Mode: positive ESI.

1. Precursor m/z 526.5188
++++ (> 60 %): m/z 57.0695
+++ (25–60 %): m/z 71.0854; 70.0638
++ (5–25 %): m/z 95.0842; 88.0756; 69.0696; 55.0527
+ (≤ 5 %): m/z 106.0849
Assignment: Fragments: 95.0842 C7H11+, 71.0854 C5H11+, 69.0696 C5H9+, 57.0695 C4H9+, 55.0527 C4H7+. Ion formula C33H68NO3+; adduct and structure open. tR 160 s.

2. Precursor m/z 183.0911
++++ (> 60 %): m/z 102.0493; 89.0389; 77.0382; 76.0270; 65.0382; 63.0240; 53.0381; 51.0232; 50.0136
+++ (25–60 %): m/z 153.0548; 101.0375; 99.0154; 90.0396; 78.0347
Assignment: Fragments: 77.0382 C6H5+, 51.0232 C4H3+. C12H11N2+; most likely C12H10N2 as [M+H]+. No structure assigned. tR 104 s.
Structure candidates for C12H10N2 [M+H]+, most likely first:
  5,10-dihydrophenazine, c1ccc2c(c1)Nc1ccccc1N2: 0.25
  4-N-phenylcyclohexa-2,5-diene-1,4-diimine, N=C1C=CC(=Nc2ccccc2)C=C1: 0.04
  9H-carbazol-3-amine, Nc1ccc2[nH]c3ccccc3c2c1: 0.04
  none of these: 0.67

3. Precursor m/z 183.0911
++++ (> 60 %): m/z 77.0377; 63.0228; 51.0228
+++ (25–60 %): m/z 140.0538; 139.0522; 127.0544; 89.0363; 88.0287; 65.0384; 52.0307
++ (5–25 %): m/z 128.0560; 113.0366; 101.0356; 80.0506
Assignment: Assigned ions: 139.0522 C11H7+, 77.0377 C6H5+, 63.0228 C5H3+, 51.0228 C4H3+. C12H11N2+; most likely C12H10N2 as [M+H]+. No structure assigned. tR 102 s.
Structure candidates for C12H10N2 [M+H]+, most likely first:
  5,10-dihydrophenazine, c1ccc2c(c1)Nc1ccccc1N2: 0.07
  9H-carbazol-3-amine, Nc1ccc2[nH]c3ccccc3c2c1: 0.05
  none of these: 0.88

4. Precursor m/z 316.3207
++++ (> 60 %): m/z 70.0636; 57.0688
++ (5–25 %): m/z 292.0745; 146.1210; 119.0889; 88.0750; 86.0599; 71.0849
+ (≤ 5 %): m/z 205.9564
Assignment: Fragments: 71.0849 C5H11+, 57.0688 C4H9+. Ion formula C19H42NO2+; adduct and structure open. Likely class: Fatty Acyls. tR 134 s.

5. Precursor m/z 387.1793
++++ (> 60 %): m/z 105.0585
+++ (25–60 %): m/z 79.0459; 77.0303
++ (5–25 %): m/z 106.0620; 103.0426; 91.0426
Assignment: Not annotated. tR 120 s.

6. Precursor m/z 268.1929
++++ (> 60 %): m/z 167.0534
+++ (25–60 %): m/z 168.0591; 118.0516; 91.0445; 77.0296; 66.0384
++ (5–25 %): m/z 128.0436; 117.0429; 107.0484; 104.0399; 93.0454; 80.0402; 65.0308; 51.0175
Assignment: No confident match or formula. tR 113 s.

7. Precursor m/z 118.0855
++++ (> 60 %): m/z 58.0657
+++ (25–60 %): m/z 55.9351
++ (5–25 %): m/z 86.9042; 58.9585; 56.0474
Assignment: Ion formula C5H12NO2+; adduct and structure open. tR 5 s.

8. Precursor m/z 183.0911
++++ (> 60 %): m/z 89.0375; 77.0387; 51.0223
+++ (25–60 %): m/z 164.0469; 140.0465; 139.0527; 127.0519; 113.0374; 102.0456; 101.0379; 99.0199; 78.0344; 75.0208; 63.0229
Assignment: Assigned ions: 89.0375 C7H5+, 77.0387 C6H5+, 51.0223 C4H3+. Ion formula C12H11N2+; adduct and structure open. tR 101 s.

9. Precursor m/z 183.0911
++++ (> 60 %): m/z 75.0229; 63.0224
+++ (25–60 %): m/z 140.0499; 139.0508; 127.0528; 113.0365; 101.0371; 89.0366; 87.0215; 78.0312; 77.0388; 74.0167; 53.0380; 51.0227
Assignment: C12H11N2+; most likely C12H10N2 as [M+H]+. No structure assigned. tR 100 s.
Structure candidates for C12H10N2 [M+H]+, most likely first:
  5,10-dihydrophenazine, c1ccc2c(c1)Nc1ccccc1N2: 0.07
  9H-carbazol-3-amine, Nc1ccc2[nH]c3ccccc3c2c1: 0.05
  none of these: 0.88

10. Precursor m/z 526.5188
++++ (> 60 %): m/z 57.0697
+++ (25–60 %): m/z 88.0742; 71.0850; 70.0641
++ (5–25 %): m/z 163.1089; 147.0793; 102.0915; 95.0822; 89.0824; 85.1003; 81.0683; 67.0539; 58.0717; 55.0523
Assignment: Ion formula C33H68NO3+; adduct and structure open. tR 166 s.

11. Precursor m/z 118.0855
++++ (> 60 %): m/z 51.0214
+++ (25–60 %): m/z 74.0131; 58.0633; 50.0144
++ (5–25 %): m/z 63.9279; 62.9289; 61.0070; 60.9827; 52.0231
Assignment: Ion formula C5H12NO2+; adduct and structure open. tR 69 s.

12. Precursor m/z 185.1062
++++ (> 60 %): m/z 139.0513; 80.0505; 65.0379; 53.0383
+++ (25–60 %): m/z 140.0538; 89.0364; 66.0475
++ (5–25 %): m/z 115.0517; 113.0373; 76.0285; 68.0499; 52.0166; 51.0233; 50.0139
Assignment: Fragments: 80.0505 C5H6N+, 53.0383 C4H5+. C12H13N2+; most likely C12H12N2 as [M+H]+. No structure assigned. tR 108 s.

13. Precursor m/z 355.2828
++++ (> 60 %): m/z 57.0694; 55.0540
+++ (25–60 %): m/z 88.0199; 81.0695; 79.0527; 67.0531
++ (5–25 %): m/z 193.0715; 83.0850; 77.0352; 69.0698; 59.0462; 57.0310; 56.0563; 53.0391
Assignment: Assigned ions: 81.0695 C6H9+, 79.0527 C6H7+, 69.0698 C5H9+, 67.0531 C5H7+, 57.0694 C4H9+, 55.0540 C4H7+. Ion formula C21H39O4+; adduct and structure open. tR 147 s.

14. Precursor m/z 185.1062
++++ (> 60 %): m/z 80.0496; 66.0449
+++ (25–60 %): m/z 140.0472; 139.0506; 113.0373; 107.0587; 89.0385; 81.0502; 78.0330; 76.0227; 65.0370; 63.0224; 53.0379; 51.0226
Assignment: C12H13N2+; most likely C12H12N2 as [M+H]+. No structure assigned. tR 110 s.

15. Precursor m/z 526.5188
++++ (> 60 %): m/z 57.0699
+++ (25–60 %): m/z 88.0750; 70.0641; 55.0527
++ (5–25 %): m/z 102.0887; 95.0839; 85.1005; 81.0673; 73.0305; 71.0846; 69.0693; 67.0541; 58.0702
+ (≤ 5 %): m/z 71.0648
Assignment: Ion formula C33H68NO3+; adduct and structure open. tR 161 s.

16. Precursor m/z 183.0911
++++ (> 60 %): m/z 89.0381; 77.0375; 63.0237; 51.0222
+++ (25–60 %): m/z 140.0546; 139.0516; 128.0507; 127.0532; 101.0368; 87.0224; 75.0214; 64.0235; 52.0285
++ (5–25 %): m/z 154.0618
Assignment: Fragment formulas: 128.0507 C9H6N+, 127.0532 C10H7+, 89.0381 C7H5+, 77.0375 C6H5+, 63.0237 C5H3+, 51.0222 C4H3+. C12H11N2+; most likely C12H10N2 as [M+H]+. No structure assigned. tR 102 s.
Structure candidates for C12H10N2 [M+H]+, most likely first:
  5,10-dihydrophenazine, c1ccc2c(c1)Nc1ccccc1N2: 0.07
  9H-carbazol-3-amine, Nc1ccc2[nH]c3ccccc3c2c1: 0.05
  none of these: 0.88

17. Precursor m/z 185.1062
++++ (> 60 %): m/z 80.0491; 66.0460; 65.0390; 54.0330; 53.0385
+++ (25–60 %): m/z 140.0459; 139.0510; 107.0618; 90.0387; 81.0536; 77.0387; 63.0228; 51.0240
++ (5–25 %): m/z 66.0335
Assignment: C12H13N2+; most likely C12H12N2 as [M+H]+. No structure assigned. tR 108 s.

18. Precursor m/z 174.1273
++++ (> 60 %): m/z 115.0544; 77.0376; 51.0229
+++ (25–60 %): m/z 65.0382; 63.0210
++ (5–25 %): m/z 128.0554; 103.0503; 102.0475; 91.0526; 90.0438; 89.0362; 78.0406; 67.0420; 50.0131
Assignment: Fragments: 115.0544 C9H7+, 77.0376 C6H5+, 51.0229 C4H3+. Ion formula C12H16N+; adduct and structure open. tR 147 s.

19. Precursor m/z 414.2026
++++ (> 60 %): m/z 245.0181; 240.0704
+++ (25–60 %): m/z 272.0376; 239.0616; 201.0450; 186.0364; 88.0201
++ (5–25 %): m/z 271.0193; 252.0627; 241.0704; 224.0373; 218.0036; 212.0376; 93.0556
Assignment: No confident match or formula. tR 143 s.

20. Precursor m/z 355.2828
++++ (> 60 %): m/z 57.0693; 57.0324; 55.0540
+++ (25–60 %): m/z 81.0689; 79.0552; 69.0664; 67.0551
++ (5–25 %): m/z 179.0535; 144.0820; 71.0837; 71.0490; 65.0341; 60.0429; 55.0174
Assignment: Ion formula C21H39O4+; adduct and structure open. tR 147 s.

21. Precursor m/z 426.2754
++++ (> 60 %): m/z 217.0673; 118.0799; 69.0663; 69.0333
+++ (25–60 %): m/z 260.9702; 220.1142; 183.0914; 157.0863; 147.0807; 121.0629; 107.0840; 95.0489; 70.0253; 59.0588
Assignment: Unknown. tR 89 s.

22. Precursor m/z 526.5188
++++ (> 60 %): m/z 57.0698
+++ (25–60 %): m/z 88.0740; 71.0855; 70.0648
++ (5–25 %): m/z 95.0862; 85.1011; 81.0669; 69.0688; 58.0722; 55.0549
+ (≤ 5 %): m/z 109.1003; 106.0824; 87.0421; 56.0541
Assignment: Assigned ions: 95.0862 C7H11+, 85.1011 C6H13+, 71.0855 C5H11+, 69.0688 C5H9+, 57.0698 C4H9+, 55.0549 C4H7+. Ion formula C33H68NO3+; adduct and structure open. tR 164 s.

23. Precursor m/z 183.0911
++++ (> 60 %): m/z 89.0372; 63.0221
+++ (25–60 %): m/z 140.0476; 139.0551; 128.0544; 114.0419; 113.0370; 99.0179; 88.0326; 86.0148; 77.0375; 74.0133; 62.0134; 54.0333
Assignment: Main product ions: 89.0372 C7H5+, 77.0375 C6H5+, 63.0221 C5H3+. Ion formula C12H11N2+; adduct and structure open. tR 103 s.

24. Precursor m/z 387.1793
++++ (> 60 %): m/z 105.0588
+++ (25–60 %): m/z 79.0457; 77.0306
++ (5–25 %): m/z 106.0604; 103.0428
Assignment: No confident match or formula. tR 125 s.

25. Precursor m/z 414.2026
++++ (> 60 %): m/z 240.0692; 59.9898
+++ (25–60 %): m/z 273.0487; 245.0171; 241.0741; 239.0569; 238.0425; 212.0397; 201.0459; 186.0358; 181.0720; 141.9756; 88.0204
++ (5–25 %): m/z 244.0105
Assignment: Unknown. tR 145 s.

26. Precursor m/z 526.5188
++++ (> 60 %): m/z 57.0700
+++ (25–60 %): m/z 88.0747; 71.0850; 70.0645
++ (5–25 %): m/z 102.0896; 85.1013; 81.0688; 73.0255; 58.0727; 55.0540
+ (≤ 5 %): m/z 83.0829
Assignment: Ion formula C33H68NO3+; adduct and structure open. tR 160 s.

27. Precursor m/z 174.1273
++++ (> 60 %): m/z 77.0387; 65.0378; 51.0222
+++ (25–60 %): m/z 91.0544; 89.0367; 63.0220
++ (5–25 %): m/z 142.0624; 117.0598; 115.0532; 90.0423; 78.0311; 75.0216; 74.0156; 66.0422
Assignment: Ion formula C12H16N+; adduct and structure open. tR 146 s.

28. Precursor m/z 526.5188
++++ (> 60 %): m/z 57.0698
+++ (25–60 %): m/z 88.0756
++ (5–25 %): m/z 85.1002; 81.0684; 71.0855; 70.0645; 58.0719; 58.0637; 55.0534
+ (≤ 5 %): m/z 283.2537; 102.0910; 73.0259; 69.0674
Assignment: Main product ions: 85.1002 C6H13+, 81.0684 C6H9+, 71.0855 C5H11+, 57.0698 C4H9+, 55.0534 C4H7+. Ion formula C33H68NO3+; adduct and structure open. tR 156 s.

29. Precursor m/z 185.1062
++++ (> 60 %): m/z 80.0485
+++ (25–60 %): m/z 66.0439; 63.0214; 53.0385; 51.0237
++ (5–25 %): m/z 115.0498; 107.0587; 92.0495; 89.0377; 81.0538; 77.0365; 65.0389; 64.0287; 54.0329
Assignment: Peaks explained: 80.0485 C5H6N+, 63.0214 C5H3+, 53.0385 C4H5+, 51.0237 C4H3+. C12H13N2+; most likely C12H12N2 as [M+H]+. No structure assigned. tR 107 s.

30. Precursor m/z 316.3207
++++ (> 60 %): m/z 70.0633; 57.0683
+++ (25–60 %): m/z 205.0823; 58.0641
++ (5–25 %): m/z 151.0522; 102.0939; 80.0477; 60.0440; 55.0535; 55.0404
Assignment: Ion formula C19H42NO2+; adduct and structure open. tR 140 s.
Structure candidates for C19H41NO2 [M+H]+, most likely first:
  2-[2-hydroxyethyl(pentadecyl)amino]ethanol, CCCCCCCCCCCCCCCN(CCO)CCO: 0.26
  none of these: 0.74

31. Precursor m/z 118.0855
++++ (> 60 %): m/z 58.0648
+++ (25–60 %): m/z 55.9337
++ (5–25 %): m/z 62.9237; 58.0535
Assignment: Ion formula C5H12NO2+; adduct and structure open. tR 25 s.

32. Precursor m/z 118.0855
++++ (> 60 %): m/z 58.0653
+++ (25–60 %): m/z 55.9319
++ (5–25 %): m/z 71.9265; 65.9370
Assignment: Ion formula C5H12NO2+; adduct and structure open. Likely class: Carboxylic acids and derivatives. tR 15 s.

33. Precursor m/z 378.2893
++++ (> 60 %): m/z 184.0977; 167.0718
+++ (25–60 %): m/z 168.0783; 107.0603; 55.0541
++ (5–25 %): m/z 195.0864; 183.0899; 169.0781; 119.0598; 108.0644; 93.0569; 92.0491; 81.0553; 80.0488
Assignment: No confident match or formula. tR 147 s.

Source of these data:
Organism: Antarctic bacteria
Acquired on: Agilent QTOF
Preparation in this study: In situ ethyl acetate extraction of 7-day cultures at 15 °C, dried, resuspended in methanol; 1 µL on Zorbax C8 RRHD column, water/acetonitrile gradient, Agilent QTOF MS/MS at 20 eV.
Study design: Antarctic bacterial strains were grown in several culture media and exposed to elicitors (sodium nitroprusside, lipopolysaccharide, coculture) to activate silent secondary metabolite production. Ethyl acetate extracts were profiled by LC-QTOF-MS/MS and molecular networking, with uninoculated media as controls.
Medium: ES
Data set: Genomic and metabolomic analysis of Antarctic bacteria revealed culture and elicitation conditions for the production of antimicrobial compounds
Keywords: Metabolome, Antarctic, Bacteria
MassIVE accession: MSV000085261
